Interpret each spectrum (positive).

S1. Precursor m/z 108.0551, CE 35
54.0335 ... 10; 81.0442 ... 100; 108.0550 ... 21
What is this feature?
Likely formula C5H5N3 ([M+H]+, ion C5H6N3+). Confidence 1.00. Observed at 150 s.
Chance of each structure for C5H5N3 [M+H]+: 2-(1H-imidazol-5-yl)acetonitrile, N#CCc1cnc[nH]1: 0.41; other: 0.59
Assigned peaks: 108.0550 = precursor; 81.0442 = C4H5N2+ loss of HCN; 54.0335 = C3H4N+ loss of C2H2N2

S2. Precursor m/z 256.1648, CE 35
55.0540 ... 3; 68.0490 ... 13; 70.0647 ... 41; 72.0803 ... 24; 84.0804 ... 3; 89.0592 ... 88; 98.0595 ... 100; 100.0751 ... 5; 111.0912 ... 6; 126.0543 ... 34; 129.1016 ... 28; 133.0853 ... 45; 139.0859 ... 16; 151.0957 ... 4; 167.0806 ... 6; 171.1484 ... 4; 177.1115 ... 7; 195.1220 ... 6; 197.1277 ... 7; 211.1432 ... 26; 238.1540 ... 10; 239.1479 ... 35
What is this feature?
Best ion formula, uncertain: C12H22N3O3+. Class: Carboxylic acids and derivatives. Confidence 0.74. Observed at 157 s.
Assigned peaks: 238.1540 = C12H20N3O2+ loss of H2O; 211.1432 = C11H19N2O2+ loss of CH3NO; 197.1277 = C10H17N2O2+ loss of C2H5NO; 171.1484 = C9H19N2O+ loss of C3H3NO2; 167.0806 = C8H11N2O2+ loss of C4H11NO; 139.0859 = C7H11N2O+ loss of C5H11NO2; 129.1016 = C6H13N2O+ loss of C6H9NO2; 126.0543 = C6H8NO2+ loss of C6H14N2O; 111.0912 = C6H11N2+ loss of C6H11NO3; 100.0751 = C5H10NO+ loss of C7H12N2O2; 98.0595 = C5H8NO+ loss of C7H14N2O2; 72.0803 = C4H10N+ loss of C8H12N2O3; 70.0647 = C4H8N+ loss of C8H14N2O3; 68.0490 = C4H6N+ loss of C8H16N2O3

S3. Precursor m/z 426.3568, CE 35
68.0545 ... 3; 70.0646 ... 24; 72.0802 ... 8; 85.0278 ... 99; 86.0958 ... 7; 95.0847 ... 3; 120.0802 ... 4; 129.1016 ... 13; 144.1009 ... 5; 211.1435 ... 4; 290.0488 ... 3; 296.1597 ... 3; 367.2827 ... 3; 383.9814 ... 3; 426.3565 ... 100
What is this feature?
CAR 18:1, C25H47NO4, [M+H]+; acylcarnitine by its class-specific fragments. Double-bond position and branching are not determined. Observed at 158 s.
Assigned peaks: 426.3565 = precursor; 144.1009 = C7H14NO2+; 120.0802 = C8H10N+; 86.0958 = C5H12N+; 85.0278 = C4H5O2+; 72.0802 = C4H10N+; 70.0646 = C4H8N+

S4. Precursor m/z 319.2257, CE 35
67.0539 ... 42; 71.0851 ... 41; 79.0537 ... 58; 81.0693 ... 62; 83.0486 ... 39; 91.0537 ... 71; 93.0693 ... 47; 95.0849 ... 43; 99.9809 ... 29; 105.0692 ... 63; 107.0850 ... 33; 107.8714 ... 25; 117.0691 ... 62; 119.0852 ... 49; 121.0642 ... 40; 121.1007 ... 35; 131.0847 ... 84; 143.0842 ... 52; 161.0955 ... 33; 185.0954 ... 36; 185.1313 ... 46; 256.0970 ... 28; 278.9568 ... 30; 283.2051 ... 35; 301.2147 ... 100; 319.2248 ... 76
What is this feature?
Composition C20H31O3+; not identified further. Confidence 1.00. Observed at 130 s.
Assigned peaks: 319.2248 = precursor; 301.2147 = C20H29O2+ loss of H2O; 185.1313 = C14H17+ loss of C6H14O3; 161.0955 = C11H13O+ loss of C9H18O2; 143.0842 = C11H11+ loss of C9H20O3; 131.0847 = C10H11+ loss of C10H20O3; 121.1007 = C9H13+ loss of C11H18O3; 121.0642 = C8H9O+ loss of C12H22O2; 119.0852 = C9H11+; 117.0691 = C9H9+; 107.0850 = C8H11+; 105.0692 = C8H9+; 95.0849 = C7H11+; 93.0693 = C7H9+; 91.0537 = C7H7+; 83.0486 = C5H7O+; 81.0693 = C6H9+; 79.0537 = C6H7+; 71.0851 = C5H11+; 67.0539 = C5H7+

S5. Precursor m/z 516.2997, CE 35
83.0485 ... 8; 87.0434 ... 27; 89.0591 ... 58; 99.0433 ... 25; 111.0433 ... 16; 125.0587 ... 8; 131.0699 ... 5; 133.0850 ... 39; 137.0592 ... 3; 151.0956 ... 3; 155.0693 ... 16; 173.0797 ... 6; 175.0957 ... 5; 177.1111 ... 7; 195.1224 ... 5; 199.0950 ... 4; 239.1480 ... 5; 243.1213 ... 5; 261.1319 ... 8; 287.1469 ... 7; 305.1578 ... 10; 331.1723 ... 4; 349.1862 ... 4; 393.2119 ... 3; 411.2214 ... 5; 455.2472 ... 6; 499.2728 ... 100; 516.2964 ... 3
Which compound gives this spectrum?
Likely formula C22H42O12 ([M+NH4]+, ion C22H46NO12+). Confidence 0.91. Observed at 162 s.
Chance of each structure for C22H42O12 [M+NH4]+: OCCOCCOCCOCCOC1COC2C(OCCOCCOCCOCCO)COC12: 0.24; O=C(CCCCC(=O)OCCOCCOCCOCCO)OCCOCCOCCOCCO: 0.16; other: 0.60
Assigned peaks: 516.2964 = precursor; 499.2728 = C22H43O12+ loss of NH3; 455.2472 = C20H39O11+ loss of C2H7NO; 411.2214 = C18H35O10+ loss of C4H11NO2; 261.1319 = C12H21O6+; 243.1213 = C12H19O5+; 239.1480 = C10H23O6+; 195.1224 = C8H19O5+; 177.1111 = C8H17O4+; 175.0957 = C8H15O4+; 173.0797 = C8H13O4+; 155.0693 = C8H11O3+; 133.0850 = C6H13O3+; 131.0699 = C6H11O3+; 125.0587 = C7H9O2+; 111.0433 = C6H7O2+; 99.0433 = C5H7O2+; 89.0591 = C4H9O2+; 87.0434 = C4H7O2+; 83.0485 = C5H7O+

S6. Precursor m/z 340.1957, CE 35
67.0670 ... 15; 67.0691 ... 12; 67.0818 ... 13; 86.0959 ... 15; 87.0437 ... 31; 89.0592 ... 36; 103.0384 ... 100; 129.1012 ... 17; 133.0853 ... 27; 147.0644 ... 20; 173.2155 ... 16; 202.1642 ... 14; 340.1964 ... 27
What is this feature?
Composition C14H30NO8+; not identified further. Confidence 0.99. Observed at 149 s.
Chance of each structure for C14H26O8 [M+NH4]+: 1,4,7,10,13,16,19-heptaoxacyclohenicosan-2-one, O=C1COCCOCCOCCOCCOCCOCCO1: 0.12; C=COCCOCCOCCOCCOCCOCC(=O)O: 0.05; CC(C)(C)OC(=O)COCCOCCOCCOCC(=O)O: 0.03; other: 0.80
Assigned peaks: 340.1964 = precursor; 147.0644 = C6H11O4+ loss of C8H19NO4; 133.0853 = C6H13O3+; 103.0384 = C4H7O3+; 89.0592 = C4H9O2+; 87.0437 = C4H7O2+

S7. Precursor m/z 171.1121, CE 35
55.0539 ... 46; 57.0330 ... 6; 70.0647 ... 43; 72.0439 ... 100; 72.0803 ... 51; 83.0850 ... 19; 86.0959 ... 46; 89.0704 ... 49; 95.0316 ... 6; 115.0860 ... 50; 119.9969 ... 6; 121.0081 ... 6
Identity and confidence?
Composition C8H15N2O2+; not identified further. Confidence 0.99. Observed at 168 s.
Assigned peaks: 115.0860 = C5H11N2O+ loss of C3H4O; 89.0704 = C3H9N2O+ loss of C5H6O; 86.0959 = C5H12N+ loss of C3H3NO2; 83.0850 = C6H11+ loss of C2H4N2O2; 72.0803 = C4H10N+ loss of C4H5NO2; 72.0439 = C3H6NO+ loss of C5H9NO; 70.0647 = C4H8N+ loss of C4H7NO2; 57.0330 = C3H5O+ loss of C5H10N2O; 55.0539 = C4H7+ loss of C4H8N2O2

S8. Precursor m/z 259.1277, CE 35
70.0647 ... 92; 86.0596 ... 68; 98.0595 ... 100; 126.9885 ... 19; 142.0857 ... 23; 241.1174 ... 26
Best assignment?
Likely formula C11H18N2O5 ([M+H]+, ion C11H19N2O5+). Class: Carboxylic acids and derivatives. Confidence 0.85. Observed at 161 s.
Assigned peaks: 241.1174 = C11H17N2O4+ loss of H2O; 142.0857 = C7H12NO2+ loss of C4H7NO3; 126.9885 = C4HNO4+•; 98.0595 = C5H8NO+ loss of C6H11NO4; 86.0596 = C4H8NO+ loss of C7H11NO4; 70.0647 = C4H8N+ loss of C7H11NO5

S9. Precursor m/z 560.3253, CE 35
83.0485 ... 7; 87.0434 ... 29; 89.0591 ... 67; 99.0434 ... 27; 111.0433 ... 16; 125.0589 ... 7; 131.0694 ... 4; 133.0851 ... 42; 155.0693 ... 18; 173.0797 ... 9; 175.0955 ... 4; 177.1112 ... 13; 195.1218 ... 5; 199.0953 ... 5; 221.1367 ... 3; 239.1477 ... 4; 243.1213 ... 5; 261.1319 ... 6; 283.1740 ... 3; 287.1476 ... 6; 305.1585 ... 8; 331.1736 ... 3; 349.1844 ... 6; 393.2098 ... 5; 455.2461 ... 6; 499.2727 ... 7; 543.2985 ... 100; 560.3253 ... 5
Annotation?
Likely formula C24H46O13 ([M+NH4]+, ion C24H50NO13+). Confidence 0.97. Observed at 161 s.
Assigned peaks: 560.3253 = precursor; 543.2985 = C24H47O13+ loss of NH3; 499.2727 = C22H43O12+ loss of C2H7NO; 455.2461 = C20H39O11+ loss of C4H11NO2; 305.1585 = C14H25O7+; 287.1476 = C14H23O6+; 261.1319 = C12H21O6+; 243.1213 = C12H19O5+; 199.0953 = C10H15O4+; 195.1218 = C8H19O5+; 177.1112 = C8H17O4+; 175.0955 = C8H15O4+; 173.0797 = C8H13O4+; 155.0693 = C8H11O3+; 133.0851 = C6H13O3+; 125.0589 = C7H9O2+; 111.0433 = C6H7O2+; 99.0434 = C5H7O2+; 89.0591 = C4H9O2+; 87.0434 = C4H7O2+; 83.0485 = C5H7O+

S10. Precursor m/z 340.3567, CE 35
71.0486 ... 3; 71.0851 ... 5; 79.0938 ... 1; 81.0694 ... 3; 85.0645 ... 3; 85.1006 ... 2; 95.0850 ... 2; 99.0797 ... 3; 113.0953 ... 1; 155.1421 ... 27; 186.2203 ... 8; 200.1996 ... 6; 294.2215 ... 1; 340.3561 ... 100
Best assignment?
Composition C22H46NO+; not identified further. Confidence 0.99. Observed at 133 s.
Assigned peaks: 340.3561 = precursor; 200.1996 = C12H26NO+ loss of C10H20; 186.2203 = C12H28N+ loss of C10H18O; 155.1421 = C10H19O+ loss of C12H27N; 113.0953 = C7H13O+; 99.0797 = C6H11O+; 95.0850 = C7H11+; 85.1006 = C6H13+; 85.0645 = C5H9O+; 81.0694 = C6H9+; 71.0851 = C5H11+; 71.0486 = C4H7O+

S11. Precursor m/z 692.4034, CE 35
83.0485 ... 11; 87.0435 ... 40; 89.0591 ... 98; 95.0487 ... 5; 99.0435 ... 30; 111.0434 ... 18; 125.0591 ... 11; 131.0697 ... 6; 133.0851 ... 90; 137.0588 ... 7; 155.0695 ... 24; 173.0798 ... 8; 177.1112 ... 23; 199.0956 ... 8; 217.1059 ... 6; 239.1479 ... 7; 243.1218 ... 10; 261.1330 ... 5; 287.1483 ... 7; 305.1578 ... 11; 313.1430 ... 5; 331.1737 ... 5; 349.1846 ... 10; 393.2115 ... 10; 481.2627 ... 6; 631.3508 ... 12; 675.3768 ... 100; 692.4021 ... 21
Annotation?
Likely formula C30H58O16 ([M+NH4]+, ion C30H62NO16+). Confidence 0.90. Observed at 163 s.
Chance of each structure for C30H58O16 [M+NH4]+: OCCOCCOCCOCCOCCOCCOC1COC2C(OCCOCCOCCOCCOCCOCCO)COC12 (in silico): 0.08; O=C(O)CCCCC(=O)OCCOCCOCCOCCOCCOCCOCCOCCOCCOCCOCCOCCO: 0.04; O=C(CCCCC(=O)OCCOCCOCCOCCOCCOCCO)OCCOCCOCCOCCOCCOCCO (in silico): 0.03; other: 0.85
Assigned peaks: 692.4021 = precursor; 675.3768 = C30H59O16+ loss of NH3; 631.3508 = C28H55O15+ loss of C2H7NO; 349.1846 = C16H29O8+; 331.1737 = C16H27O7+; 305.1578 = C14H25O7+; 287.1483 = C14H23O6+; 243.1218 = C12H19O5+; 239.1479 = C10H23O6+; 217.1059 = C10H17O5+; 199.0956 = C10H15O4+; 177.1112 = C8H17O4+; 173.0798 = C8H13O4+; 155.0695 = C8H11O3+; 137.0588 = C8H9O2+; 133.0851 = C6H13O3+; 131.0697 = C6H11O3+; 125.0591 = C7H9O2+; 111.0434 = C6H7O2+; 99.0435 = C5H7O2+; 95.0487 = C6H7O+; 89.0591 = C4H9O2+; 87.0435 = C4H7O2+; 83.0485 = C5H7O+

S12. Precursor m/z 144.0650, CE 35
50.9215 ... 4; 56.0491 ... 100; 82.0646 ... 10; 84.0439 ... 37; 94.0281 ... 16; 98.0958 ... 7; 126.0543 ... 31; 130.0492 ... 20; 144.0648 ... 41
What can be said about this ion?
Composition C6H10NO3+; not identified further. Confidence 1.00. Observed at 137 s.
Assigned peaks: 144.0648 = precursor; 130.0492 = C5H8NO3+ loss of CH2; 126.0543 = C6H8NO2+ loss of H2O; 94.0281 = C5H4NO+ loss of CH6O2; 84.0439 = C4H6NO+ loss of C2H4O2; 82.0646 = C5H8N+ loss of CH2O3; 56.0491 = C3H6N+ loss of C3H4O3

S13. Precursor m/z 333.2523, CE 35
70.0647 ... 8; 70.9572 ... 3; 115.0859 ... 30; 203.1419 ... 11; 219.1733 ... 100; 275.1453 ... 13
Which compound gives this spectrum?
Likely formula C20H32N2O2 ([M+H]+, ion C20H33N2O2+). Confidence 0.96. Observed at 151 s.
Assigned peaks: 219.1733 = C15H23O+ loss of C5H10N2O; 203.1419 = C14H19O+ loss of C6H14N2O; 115.0859 = C5H11N2O+; 70.0647 = C4H8N+

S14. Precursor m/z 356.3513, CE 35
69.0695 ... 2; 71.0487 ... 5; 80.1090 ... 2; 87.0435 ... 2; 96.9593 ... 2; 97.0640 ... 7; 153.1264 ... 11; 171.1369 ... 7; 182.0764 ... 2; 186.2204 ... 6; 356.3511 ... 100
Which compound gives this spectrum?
Best ion formula, uncertain: C22H46NO2+. Confidence 0.84. Observed at 139 s.
Assigned peaks: 356.3511 = precursor; 186.2204 = C12H28N+ loss of C10H18O2; 171.1369 = C10H19O2+ loss of C12H27N; 153.1264 = C10H17O+; 97.0640 = C6H9O+; 87.0435 = C4H7O2+; 71.0487 = C4H7O+; 69.0695 = C5H9+

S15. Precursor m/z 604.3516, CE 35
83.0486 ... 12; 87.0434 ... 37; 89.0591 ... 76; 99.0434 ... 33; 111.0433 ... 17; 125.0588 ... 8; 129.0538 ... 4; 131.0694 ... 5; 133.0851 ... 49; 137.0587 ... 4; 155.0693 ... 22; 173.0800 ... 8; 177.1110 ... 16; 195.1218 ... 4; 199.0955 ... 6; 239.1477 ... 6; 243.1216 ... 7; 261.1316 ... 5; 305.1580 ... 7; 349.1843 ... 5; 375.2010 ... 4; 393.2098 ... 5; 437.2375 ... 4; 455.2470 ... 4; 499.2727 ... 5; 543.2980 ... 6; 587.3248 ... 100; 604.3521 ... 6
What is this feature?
Likely formula C26H50O14 ([M+NH4]+, ion C26H54NO14+). Confidence 0.96. Observed at 162 s.
Assigned peaks: 604.3521 = precursor; 587.3248 = C26H51O14+ loss of NH3; 543.2980 = C24H47O13+ loss of C2H7NO; 499.2727 = C22H43O12+ loss of C4H11NO2; 455.2470 = C20H39O11+ loss of C6H15NO3; 305.1580 = C14H25O7+; 261.1316 = C12H21O6+; 243.1216 = C12H19O5+; 239.1477 = C10H23O6+; 199.0955 = C10H15O4+; 195.1218 = C8H19O5+; 177.1110 = C8H17O4+; 173.0800 = C8H13O4+; 155.0693 = C8H11O3+; 137.0587 = C8H9O2+; 133.0851 = C6H13O3+; 131.0694 = C6H11O3+; 125.0588 = C7H9O2+; 111.0433 = C6H7O2+; 99.0434 = C5H7O2+; 89.0591 = C4H9O2+; 87.0434 = C4H7O2+; 83.0486 = C5H7O+

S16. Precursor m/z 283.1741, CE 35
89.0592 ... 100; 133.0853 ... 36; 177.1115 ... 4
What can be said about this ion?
Hexaethylene glycol, C12H26O7, [M+H]+, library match (level 2). SMILES OCCOCCOCCOCCOCCOCCO. Observed at 159 s.
Assigned peaks: 177.1115 = C8H17O4+ (*CCOCCOCCOCCO); 133.0853 = C6H13O3+ (*CCOCCOCCO); 89.0592 = C4H9O2+ (*CCOCCO)

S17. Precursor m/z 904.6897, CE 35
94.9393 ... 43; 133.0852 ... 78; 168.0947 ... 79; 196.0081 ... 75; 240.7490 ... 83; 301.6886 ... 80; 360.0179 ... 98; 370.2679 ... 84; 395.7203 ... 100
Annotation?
Unassigned. Observed at 153 s.

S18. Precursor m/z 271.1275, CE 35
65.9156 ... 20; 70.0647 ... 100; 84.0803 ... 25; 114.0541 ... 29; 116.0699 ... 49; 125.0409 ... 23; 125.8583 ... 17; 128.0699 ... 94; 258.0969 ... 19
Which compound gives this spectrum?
Likely formula C12H18N2O5 ([M+H]+, ion C12H19N2O5+). Confidence 0.95. Observed at 150 s.
Chance of each structure for C12H18N2O5 [M+H]+: COC(=O)C1CCCN1C(=O)N1CCCC1C(=O)O: 0.13; other: 0.87
Assigned peaks: 128.0699 = C6H10NO2+ loss of C6H9NO3; 116.0699 = C5H10NO2+ loss of C7H9NO3; 114.0541 = C5H8NO2+ loss of C7H11NO3; 84.0803 = C5H10N+ loss of C7H9NO5; 70.0647 = C4H8N+

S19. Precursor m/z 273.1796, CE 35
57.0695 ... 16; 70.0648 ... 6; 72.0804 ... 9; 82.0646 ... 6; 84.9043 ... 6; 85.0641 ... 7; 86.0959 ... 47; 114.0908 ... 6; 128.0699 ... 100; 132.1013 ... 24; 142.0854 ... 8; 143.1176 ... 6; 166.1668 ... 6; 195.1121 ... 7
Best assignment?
Likely formula C13H24N2O4 ([M+H]+, ion C13H25N2O4+). Class: Carboxylic acids and derivatives. Confidence 0.98. Observed at 144 s.
Assigned peaks: 195.1121 = C10H15N2O2+ loss of C3H10O2; 143.1176 = C7H15N2O+ loss of C6H10O3; 142.0854 = C7H12NO2+ loss of C6H13NO2; 132.1013 = C6H14NO2+ loss of C7H11NO2; 128.0699 = C6H10NO2+ loss of C7H15NO2; 114.0908 = C6H12NO+ loss of C7H13NO3; 86.0959 = C5H12N+ loss of C8H13NO4; 85.0641 = C5H9O+ loss of C8H16N2O3; 82.0646 = C5H8N+ loss of C8H17NO4; 72.0804 = C4H10N+; 70.0648 = C4H8N+; 57.0695 = C4H9+

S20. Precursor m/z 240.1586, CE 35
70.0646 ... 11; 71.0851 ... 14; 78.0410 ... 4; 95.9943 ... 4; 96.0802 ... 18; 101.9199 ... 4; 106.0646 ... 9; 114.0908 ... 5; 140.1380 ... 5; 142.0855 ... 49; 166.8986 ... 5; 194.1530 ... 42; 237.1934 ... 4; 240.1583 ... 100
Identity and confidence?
Composition C13H22NO3+; not identified further. Class: Carboxylic acids and derivatives. Confidence 1.00. Observed at 137 s.
Assigned peaks: 240.1583 = precursor; 194.1530 = C12H20NO+ loss of CH2O2; 142.0855 = C7H12NO2+ loss of C6H10O; 114.0908 = C6H12NO+ loss of C7H10O2; 106.0646 = C7H8N+ loss of C6H14O3; 96.0802 = C6H10N+ loss of C7H12O3; 71.0851 = C5H11+ loss of C8H11NO3; 70.0646 = C4H8N+ loss of C9H14O3

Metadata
Source: Homo sapiens
Acquired on: Obitrap ID-X Tribrid
Time: 2-10 days (fresh, pre-placement)
Method: HILIC, positive ESI, metabolomics
Clinical group: deceased body donor
Decomposition stage: Fresh
Material: tibial bone
Study: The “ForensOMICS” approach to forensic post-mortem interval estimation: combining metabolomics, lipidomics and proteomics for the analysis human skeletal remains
